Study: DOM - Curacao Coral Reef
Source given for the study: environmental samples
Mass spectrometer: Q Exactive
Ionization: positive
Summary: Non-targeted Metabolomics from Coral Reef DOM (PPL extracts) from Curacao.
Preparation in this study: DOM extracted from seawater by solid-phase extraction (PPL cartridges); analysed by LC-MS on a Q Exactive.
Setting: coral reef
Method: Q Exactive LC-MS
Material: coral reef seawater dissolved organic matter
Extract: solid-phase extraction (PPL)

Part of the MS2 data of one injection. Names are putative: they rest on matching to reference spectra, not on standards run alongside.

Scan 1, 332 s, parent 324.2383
> 97.0648 19 "C6H9O+"
> 115.0754 100 "C6H11O2+"
> 117.0910 21 "C6H13O2+"
> 173.1174 5 "C9H17O3+"
> 175.1330 5 "C9H19O3+"
Call: C15H34NO6+; most likely C15H30O6 as [M+NH4]+. No structure assigned.

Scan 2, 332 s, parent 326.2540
> 87.0442 9 "C4H7O2+"
> 99.0805 5 "C6H11O+"
> 101.0962 5 "C6H13O+"
> 115.0754 8 "C6H11O2+"
> 117.0910 100 "C6H13O2+"
> 163.1328 7 "C8H19O3+"
> 175.1329 28 "C9H19O3+"
> 193.1434 5 "C9H21O4+"
> 233.1747 7 "C12H25O4+ loss of C3H11NO2"
> 291.1227 5
> 309.1340 6
> 309.2272 37 "C15H33O6+ loss of NH3"
Call: C15H36NO6+; most likely C15H32O6 as [M+NH4]+. No structure assigned.

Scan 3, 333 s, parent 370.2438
> 87.0442 25 "C4H7O2+"
> 89.0598 60 "C4H9O2+"
> 103.0754 20 "C5H11O2+"
> 115.0754 33 "C6H11O2+"
> 117.0546 100 "C5H9O3+"
> 127.0754 21 "C7H11O2+"
> 131.0703 94 "C6H11O3+"
> 133.0859 29 "C6H13O3+"
> 163.1329 21 "C8H19O3+"
> 191.1642 36 "C10H23O3+"
> 207.1592 41 "C10H23O4+"
> 289.1436 20
> 335.1491 38
> 353.1599 26
Call: C16H36NO8+; most likely C16H32O8 as [M+NH4]+. No structure assigned.

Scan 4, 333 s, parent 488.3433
> 87.0442 12 "C4H7O2+"
> 89.0598 100 "C4H9O2+"
> 101.0598 11 "C5H9O2+"
> 103.0754 33 "C5H11O2+"
> 117.0546 23 "C5H9O3+"
> 131.0702 9 "C6H11O3+"
> 133.0859 49 "C6H13O3+"
> 147.1016 34 "C7H15O3+"
> 161.1175 5 "C8H17O3+"
> 177.1123 7 "C8H17O4+"
> 191.1276 15 "C9H19O4+"
> 205.1431 5 "C10H21O4+"
> 471.3158 5 "C22H47O10+ loss of NH3"
Call: C22H50NO10+; most likely C22H46O10 as [M+NH4]+. No structure assigned. Likely class: Organooxygen compounds.

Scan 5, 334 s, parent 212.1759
> 152.1070 5 "C9H14NO+ loss of C2H8N2"
> 152.1434 43 "C10H18N+ loss of CH4N2O"
> 153.0911 5
> 170.1539 100 "C10H20NO+ loss of CH2N2"
> 171.1492 11 "C9H19N2O+ loss of C2H3N"
> 212.1755 75 "C11H22N3O+ (precursor)"
Call: C11H22N3O+; most likely C11H21N3O as [M+H]+. No structure assigned.

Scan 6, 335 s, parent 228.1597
> 81.0700 16 "C6H9+"
> 95.0492 40 "C6H7O+"
> 105.0699 14 "C8H9+"
> 119.0855 14 "C9H11+"
> 121.1011 10 "C9H13+"
> 123.1167 15 "C9H15+"
> 147.1168 100 "C11H15+ loss of CH7NO3"
> 153.0910 19
> 157.1012 19 "C12H13+ loss of H9NO3"
> 165.1274 47 "C11H17O+ loss of CH5NO2"
> 175.1118 30 "C12H15O+ loss of 2 H2O + NH3"
> 193.1223 21 "C12H17O2+ loss of H2O + NH3"
> 200.1068 25
> 211.1328 17 "C12H19O3+ loss of NH3"
Call: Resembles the [M+H]+ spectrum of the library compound (NC(CCCCCC(=O)O)CCCCC(=O)O, m/z 246.1700); the precursor differs by -H2O. Ion formula C12H22NO3+. The formula is firmer than the structure.

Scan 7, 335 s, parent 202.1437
> 79.0543 8 "C6H7+"
> 83.0855 13 "C6H11+"
> 93.0698 6 "C7H9+"
> 97.1011 42 "C7H13+"
> 107.0854 35 "C8H11+ loss of C2H9NO3"
> 124.1119 11 "C8H14N+ loss of C2H6O3"
> 125.0959 58 "C8H13O+ loss of C2H7NO2"
> 135.0802 29 "C9H11O+ loss of CH9NO2"
> 142.1224 16 "C8H16NO+ loss of C2H4O2"
> 152.1067 12 "C9H14NO+ loss of CH6O2"
> 153.0907 23 "C9H13O2+ loss of CH7NO"
> 170.1172 100 "C9H16NO2+ loss of CH4O"
Call: The ion is C10H20NO3+.

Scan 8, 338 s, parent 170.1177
> 79.0544 42 "C6H7+ loss of C3H9NO2"
> 81.0701 15 "C6H9+ loss of C3H7NO2"
> 83.0857 66 "C6H11+ loss of C3H5NO2"
> 86.0601 13 "C4H8NO+ loss of C5H8O"
> 93.0699 19 "C7H9+ loss of C2H7NO2"
> 97.1013 100 "C7H13+ loss of C2H3NO2"
> 100.1121 14 "C6H14N+ loss of C3H2O2"
> 107.0856 94 "C8H11+ loss of CH5NO2"
> 124.1121 53 "C8H14N+ loss of CH2O2"
> 125.0961 95 "C8H13O+ loss of CH3NO"
> 135.0804 40 "C9H11O+ loss of H2O + NH3"
> 142.1227 32 "C8H16NO+ loss of CO"
> 153.0910 18 "C9H13O2+ loss of NH3"
> 170.1175 68 "C9H16NO2+ (precursor)"
Call: The ion is C9H16NO2+. Possibly formed in the source. Possibly an in-source product of 7.

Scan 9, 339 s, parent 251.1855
> 83.0857 4 "C6H11+"
> 89.0598 100 "C4H9O2+"
> 101.0962 11 "C6H13O+"
> 133.0859 24 "C6H13O3+"
> 145.1223 10 "C8H17O2+"
> 162.0843 4
> 195.1227 7 "C8H19O5+ loss of C4H8"
> 251.1856 9 "C12H27O5+ (precursor)"
Call: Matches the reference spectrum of Tetraethyleneglycol monobutyl ether. Formula C12H26O5, ion [M+H]+, structure CCCCOCCOCCOCCOCCO.

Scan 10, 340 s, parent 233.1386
> 83.0491 13 "C5H7O+"
> 97.0646 11 "C6H9O+"
> 101.0595 9 "C5H9O2+"
> 111.0439 100 "C6H7O2+"
> 115.0751 77 "C6H11O2+"
> 129.0543 31 "C6H9O3+"
> 143.0700 74 "C7H11O3+ loss of C4H10O2"
> 161.0805 57 "C7H13O4+ loss of C4H8O"
Call: The ion is C11H21O5+.

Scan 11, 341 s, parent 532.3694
> 87.0441 13 "C4H7O2+"
> 89.0598 100 "C4H9O2+"
> 101.0598 11 "C5H9O2+"
> 103.0754 24 "C5H11O2+"
> 117.0546 20 "C5H9O3+"
> 131.0703 6 "C6H11O3+"
> 133.0859 59 "C6H13O3+"
> 147.1015 26 "C7H15O3+"
> 177.1122 8 "C8H17O4+"
> 191.1278 11 "C9H19O4+"
Call: C24H54NO11+; most likely C24H50O11 as [M+NH4]+. No structure assigned. Likely class: Organooxygen compounds.
Ranked candidates for C24H50O11 [M+NH4]+: COCCOCCOCCOCCOCCOCCOCCOCCOCCOCCOC(C)C 11%; none of these 89%

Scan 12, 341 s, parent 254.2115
> 96.0808 5 "C6H10N+"
> 109.1013 7 "C8H13+"
> 126.0914 5 "C7H12NO+"
> 153.1275 13 "C10H17O+"
> 162.0744 15
> 170.1540 6 "C10H20NO+ loss of C5H8O"
> 194.1008 6
> 204.1385 7
> 209.1900 61 "C14H25O+ loss of CH3NO"
> 222.0949 8
> 222.1485 7
> 236.1649 7
> 237.1852 14 "C15H25O2+ loss of NH3"
> 254.2116 100 "C15H28NO2+ (precursor)"
Call: The ion is C15H28NO2+.

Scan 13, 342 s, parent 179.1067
> 91.0543 26 "C7H7+ loss of C4H8O2"
> 93.0700 25 "C7H9+ loss of C4H6O2"
> 105.0700 41 "C8H9+ loss of C3H6O2"
> 107.0855 28 "C8H11+ loss of C3H4O2"
> 109.0649 18 "C7H9O+ loss of C4H6O"
> 119.0855 67 "C9H11+ loss of C2H4O2"
> 121.0648 42 "C8H9O+ loss of C3H6O"
> 133.1012 100 "C10H13+ loss of CH2O2"
> 137.0599 17 "C8H9O2+ loss of C3H6"
> 137.0961 35 "C9H13O+ loss of C2H2O"
> 151.1119 33 "C10H15O+ loss of CO"
> 161.0609 18
> 161.0961 65 "C11H13O+ loss of H2O"
> 179.1069 77 "C11H15O2+ (precursor)"
Call: C11H15O2+; most likely C11H14O2 as [M+H]+. No structure assigned.
Ranked candidates: Loliolide, CC1(C)CC(O)CC2(C)OC(=O)C=C12 as [M+H-H2O]+ 19%; 4a,7-dimethyl-6,8a-dihydro-5H-chromen-2-one, CC1=CC2OC(=O)C=CC2(C)CC1 as [M+H]+ 4%; none of these 77%

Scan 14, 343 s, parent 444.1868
> 81.0701 47 "C6H9+"
> 89.0598 100 "C4H9O2+"
> 99.0805 46 "C6H11O+"
> 117.0546 38 "C5H9O3+"
> 133.0860 86 "C6H13O3+"
> 143.1068 47 "C8H15O2+"
> 171.1017 31 "C9H15O3+"
> 303.1226 29 "C17H19O5+"
> 331.1175 38 "C18H19O6+"
> 349.1280 44 "C18H21O7+ loss of C2H9NO3"
> 377.1227 40 "C19H21O8+ loss of CH9NO2"
> 391.1317 32
> 395.1301 29
> 409.1442 58
Call: The ion is C20H30NO10+.

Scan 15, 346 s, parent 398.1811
> 87.0442 45 "C4H7O2+"
> 257.1172 32 "C16H17O3+"
> 285.1122 33 "C17H17O4+"
> 289.1434 31 "C17H21O4+"
> 303.1227 47 "C17H19O5+ loss of C2H9NO3"
> 317.1382 56 "C18H21O5+ loss of CH7NO3"
> 331.1173 36 "C18H19O6+ loss of CH9NO2"
> 335.1492 59 "C18H23O6+ loss of CH5NO2"
> 345.1329 43 "C19H21O6+ loss of 2 H2O + NH3"
> 345.1705 29
> 349.1290 36 "C18H21O7+ loss of CH7NO"
> 363.1439 100 "C19H23O7+ loss of H2O + NH3"
> 363.1814 35
> 381.1541 60 "C19H25O8+ loss of NH3"
Call: C19H28NO8+; most likely C19H24O8 as [M+NH4]+. No structure assigned.

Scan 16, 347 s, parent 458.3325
> 75.0443 61 "C3H7O2+"
> 97.0648 21 "C6H9O+"
> 99.0805 33 "C6H11O+"
> 113.0596 38 "C6H9O2+"
> 115.0754 80 "C6H11O2+"
> 117.0910 43 "C6H13O2+"
> 131.0703 24 "C6H11O3+"
> 133.0859 100 "C6H13O3+"
> 173.1173 62 "C9H17O3+"
> 191.1276 57 "C9H19O4+"
> 249.1696 23 "C12H25O5+"
> 345.1333 14
> 423.1667 17
> 441.3068 32 "C21H45O9+ loss of NH3"
Call: C21H48NO9+; most likely C21H44O9 as [M+NH4]+. No structure assigned.

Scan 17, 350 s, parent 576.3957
> 87.0442 11 "C4H7O2+"
> 89.0598 100 "C4H9O2+"
> 101.0597 8 "C5H9O2+"
> 103.0754 18 "C5H11O2+"
> 117.0546 7 "C5H9O3+"
> 131.0701 5 "C6H11O3+"
> 133.0859 55 "C6H13O3+"
> 147.1015 19 "C7H15O3+"
> 177.1120 11 "C8H17O4+"
> 191.1276 10 "C9H19O4+"
Call: C26H58NO12+; most likely C26H54O12 as [M+NH4]+. No structure assigned.
Ranked candidates for C26H54O12 [M+NH4]+: COCCOCCOCCOCCOCCOCCOCCOCCOCCOCCOCCOC(C)C 21%; CCCOCCOCCOCCOCCOCCOCCOCCOCCOCCOCCOCCOC 9%; CCCOCCOCCOCCOCC(COCCOCCOCCOC)OCCOCCOCCOC 4%; none of these 66%

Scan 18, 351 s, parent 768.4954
> 81.0700 7 "C6H9+"
> 87.0441 21 "C4H7O2+"
> 89.0598 100 "C4H9O2+"
> 99.0805 16 "C6H11O+"
> 131.0703 6 "C6H11O3+"
> 133.0859 71 "C6H13O3+"
> 143.1066 8 "C8H15O2+"
> 177.1119 19 "C8H17O4+"
> 187.1328 5 "C10H19O3+"
Call: C34H74NO17+; most likely C34H70O17 as [M+NH4]+. No structure assigned. Likely class: Organooxygen compounds.
Ranked candidates for C34H70O17 [M+NH4]+: CCC(CO)(COCCOCCOCCOCCOCCOCCOCCO)COCCOCCOCCOCCOCCOCCOCCO (in silico) 7%; CCC(COCCOCCOCCOCCO)(COCCOCCOCCOCCOCCO)COCCOCCOCCOCCOCCO (in silico) 4%; none of these 89%

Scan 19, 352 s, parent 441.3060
> 75.0443 86 "C3H7O2+"
> 97.0649 35 "C6H9O+"
> 99.0805 35 "C6H11O+"
> 103.0390 27 "C4H7O3+"
> 113.0233 14 "C5H5O3+"
> 113.0596 39 "C6H9O2+"
> 115.0754 79 "C6H11O2+"
> 117.0544 17 "C5H9O3+"
> 117.0910 38 "C6H13O2+"
> 133.0859 100 "C6H13O3+"
> 173.1173 61 "C9H17O3+"
> 191.1277 44 "C9H19O4+"
> 285.1123 15
> 345.1335 17
Call: C21H45O9+; most likely C21H44O9 as [M+H]+. No structure assigned.

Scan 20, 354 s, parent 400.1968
> 259.1331 45 "C16H19O3+"
> 273.1125 36 "C16H17O4+"
> 287.1281 65 "C17H19O4+"
> 301.1443 37 "C18H21O4+ loss of CH9NO4"
> 305.1386 70 "C17H21O5+ loss of C2H9NO3"
> 315.1230 38 "C18H19O5+ loss of CH11NO3"
> 319.1544 61 "C18H23O5+ loss of CH7NO3"
> 333.1339 55 "C18H21O6+ loss of CH9NO2"
> 337.1284 38 "C17H21O7+ loss of C2H9NO"
> 347.1495 69 "C19H23O6+ loss of 2 H2O + NH3"
> 351.1451 46
> 365.1222 44
> 365.1600 100 "C19H25O7+ loss of H2O + NH3"
> 383.1739 55
Call: C19H30NO8+; most likely C19H26O8 as [M+NH4]+. No structure assigned.

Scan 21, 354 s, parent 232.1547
> 95.0855 6 "C7H11+"
> 97.0648 17 "C6H9O+"
> 101.0962 17 "C6H13O+"
> 113.0961 8 "C7H13O+"
> 129.0910 100 "C7H13O2+"
> 155.1067 49 "C9H15O2+ loss of C2H7NO2"
> 157.0860 23 "C8H13O3+ loss of C3H9NO"
> 197.1172 4 "C11H17O3+ loss of H2O + NH3"
> 215.1279 23 "C11H19O4+ loss of NH3"
Call: The ion is C11H22NO4+.

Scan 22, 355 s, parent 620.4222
> 87.0442 16 "C4H7O2+"
> 89.0598 100 "C4H9O2+"
> 101.0598 9 "C5H9O2+"
> 103.0754 14 "C5H11O2+"
> 117.0546 81 "C5H9O3+"
> 131.0705 5 "C6H11O3+"
> 133.0859 56 "C6H13O3+"
> 147.1016 18 "C7H15O3+"
> 161.0810 9 "C7H13O4+"
> 177.1121 13 "C8H17O4+"
> 191.1281 10 "C9H19O4+"
Call: C28H62NO13+; most likely C28H58O13 as [M+NH4]+. No structure assigned. Likely class: Organooxygen compounds.

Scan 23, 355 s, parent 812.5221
> 87.0442 18 "C4H7O2+"
> 89.0598 100 "C4H9O2+"
> 99.0805 16 "C6H11O+"
> 131.0700 5 "C6H11O3+"
> 133.0859 61 "C6H13O3+"
> 177.1121 17 "C8H17O4+"
Call: C36H78NO18+; most likely C36H74O18 as [M+NH4]+. No structure assigned.
Ranked candidates for C36H74O18 [M+NH4]+: CCC(COCCOCCOCCOCCOCCO)(COCCOCCOCCOCCOCCO)COCCOCCOCCOCCOCCO 30%; CCC(COCCOCCOCCOCCO)(COCCOCCOCCOCCO)COCCOCCOCCOCCOCCOCCOCCO (in silico) 5%; CCC(CO)(COCCOCCOCCOCCOCCOCCOCCO)COCCOCCOCCOCCOCCOCCOCCOCCO (in silico) 4%; none of these 61%

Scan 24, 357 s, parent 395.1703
> 157.1011 33 "C12H13+"
> 229.1228 37 "C15H17O2+"
> 239.1078 34
> 257.1167 40 "C16H17O3+"
> 271.1326 53 "C17H19O3+"
> 285.1129 39 "C17H17O4+"
> 299.1281 51 "C18H19O4+ loss of C2H8O4"
> 317.1390 57 "C18H21O5+ loss of C2H6O3"
> 331.1548 50 "C19H23O5+ loss of CH2O2 + H2O"
> 345.1346 35
> 359.1476 46
> 363.1499 43
> 377.1605 60 "C20H25O7+ loss of H2O"
> 395.1712 100 "C20H27O8+ (precursor)"
Call: C20H27O8+; most likely C20H26O8 as [M+H]+. No structure assigned.

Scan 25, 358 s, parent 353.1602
> 173.0962 56 "C12H13O+"
> 187.1118 57 "C13H15O+"
> 201.0912 59 "C13H13O2+"
> 215.1068 77 "C14H15O2+"
> 229.1222 73 "C15H17O2+"
> 247.1326 57 "C15H19O3+"
> 257.1173 63 "C16H17O3+ loss of C2H8O4"
> 261.1119 55 "C15H17O4+ loss of C3H8O3"
> 275.1278 89 "C16H19O4+ loss of C2H6O3"
> 289.1439 72 "C17H21O4+ loss of CH2O2 + H2O"
> 303.1230 57 "C17H19O5+ loss of CH6O2"
> 317.1380 62 "C18H21O5+ loss of 2 H2O"
> 335.1497 83 "C18H23O6+ loss of H2O"
> 353.1593 100 "C18H25O7+ (precursor)"
Call: C18H25O7+; most likely C18H24O7 as [M+H]+. No structure assigned.

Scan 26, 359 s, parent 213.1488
> 95.0856 6 "C7H11+"
> 97.0648 46 "C6H9O+"
> 107.0856 7 "C8H11+"
> 109.1012 9 "C8H13+"
> 115.0754 100 "C6H11O2+ loss of C6H10O"
> 119.0855 8 "C9H11+ loss of C3H10O3"
> 121.1012 22 "C9H13+ loss of C3H8O3"
> 123.0804 5 "C8H11O+ loss of C4H10O2"
> 135.1168 10 "C10H15+ loss of C2H6O3"
> 137.0961 10 "C9H13O+ loss of C3H8O2"
> 139.1117 8 "C9H15O+ loss of C3H6O2"
> 155.1067 16 "C9H15O2+ loss of C3H6O"
> 159.1169 14 "C12H15+ loss of 3 H2O"
> 213.1466 7 "C12H21O3+ (precursor)"
Call: The ion is C12H21O3+.

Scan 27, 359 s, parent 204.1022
> 86.0965 26
> 87.0998 10
> 91.0543 31 "C7H7+"
> 113.0471 22
> 128.1070 12
> 129.0699 7 "C10H9+ loss of C2H5NO2"
> 129.1104 7
> 130.1128 9
> 144.0807 19 "C10H10N+ loss of C2H4O2"
> 159.0805 13 "C11H11O+ loss of CH3NO"
> 172.0757 22 "C11H10NO+ loss of CH4O"
> 172.1232 22
> 187.0753 16 "C12H11O2+ loss of NH3"
> 204.1020 100 "C12H14NO2+ (precursor)"
Call: The ion is C12H14NO2+.

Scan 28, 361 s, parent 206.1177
> 133.0284 100 "C8H5O2+ loss of C4H11N"
> 206.1172 74 "C12H16NO2+ (precursor)"
Call: The ion is C12H16NO2+.

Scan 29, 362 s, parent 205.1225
> 95.0857 5 "C7H11+"
> 105.0699 4 "C8H9+"
> 119.0856 5 "C9H11+ loss of C4H6O2"
> 123.0805 5 "C8H11O+ loss of C5H6O"
> 129.0912 9 "C7H13O2+ loss of C6H4"
> 131.0856 7 "C10H11+ loss of C3H6O2"
> 145.1013 13 "C11H13+ loss of C2H4O2"
> 159.0805 4 "C11H11O+ loss of C2H6O"
> 159.1170 11 "C12H15+ loss of CH2O2"
> 163.1118 7 "C11H15O+ loss of C2H2O"
> 177.1273 5 "C12H17O+ loss of CO"
> 187.0753 10
> 187.1118 12 "C13H15O+ loss of H2O"
> 205.1223 100 "C13H17O2+ (precursor)"
Call: The ion is C13H17O2+.

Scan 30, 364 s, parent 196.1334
> 150.0914 10 "C9H12NO+ loss of C2H6O"
> 178.1227 100 "C11H16NO+ loss of H2O"
> 196.1331 88 "C11H18NO2+ (precursor)"
Call: The ion is C11H18NO2+.

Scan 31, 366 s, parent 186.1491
> 88.0758 100 "C4H10NO+ loss of C6H10O"
> 93.0700 7 "C7H9+ loss of C3H11NO2"
> 99.0805 12 "C6H11O+ loss of C4H9NO"
> 133.1012 4 "C10H13+ loss of 2 H2O + NH3"
> 186.1488 33 "C10H20NO2+ (precursor)"
Call: C10H20NO2+; most likely C10H19NO2 as [M+H]+. No structure assigned.
Ranked candidates for C10H19NO2 [M+H]+: 1-morpholin-4-ylhexan-1-one, CCCCCC(=O)N1CCOCC1 25%; none of these 75%

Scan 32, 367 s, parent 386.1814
> 231.1021 38
> 245.1177 51 "C15H17O3+"
> 263.1279 33 "C15H19O4+"
> 273.1124 54 "C16H17O4+"
> 291.1232 74 "C16H19O5+ loss of C2H9NO3"
> 305.1386 55 "C17H21O5+ loss of CH7NO3"
> 309.1333 38 "C16H21O6+ loss of C2H7NO2"
> 319.1179 64 "C17H19O6+ loss of CH9NO2"
> 323.1489 59 "C17H23O6+ loss of CH5NO2"
> 333.1335 43 "C18H21O6+ loss of 2 H2O + NH3"
> 337.1282 64 "C17H21O7+ loss of CH7NO"
> 351.1438 100 "C18H23O7+ loss of H2O + NH3"
> 351.1810 35
> 369.1547 66 "C18H25O8+ loss of NH3"
Call: C18H28NO8+; most likely C18H24O8 as [M+NH4]+. No structure assigned.

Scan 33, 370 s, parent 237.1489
> 93.0700 4 "C7H9+"
> 109.0648 5 "C7H9O+"
> 119.0855 4 "C9H11+"
> 121.0648 6 "C8H9O+"
> 131.0855 5 "C10H11+"
> 135.0804 7 "C9H11O+"
> 137.0598 6 "C8H9O2+"
> 139.0753 5 "C8H11O2+ loss of C6H10O"
> 159.1169 29 "C12H15+ loss of C2H6O3"
> 163.0754 10 "C10H11O2+ loss of C4H10O"
> 177.1274 10 "C12H17O+ loss of C2H4O2"
> 181.0860 16 "C10H13O3+ loss of C4H8"
> 219.1381 11 "C14H19O2+ loss of H2O"
> 237.1486 100 "C14H21O3+ (precursor)"
Call: C14H21O3+; most likely C14H20O3 as [M+H]+. No structure assigned.
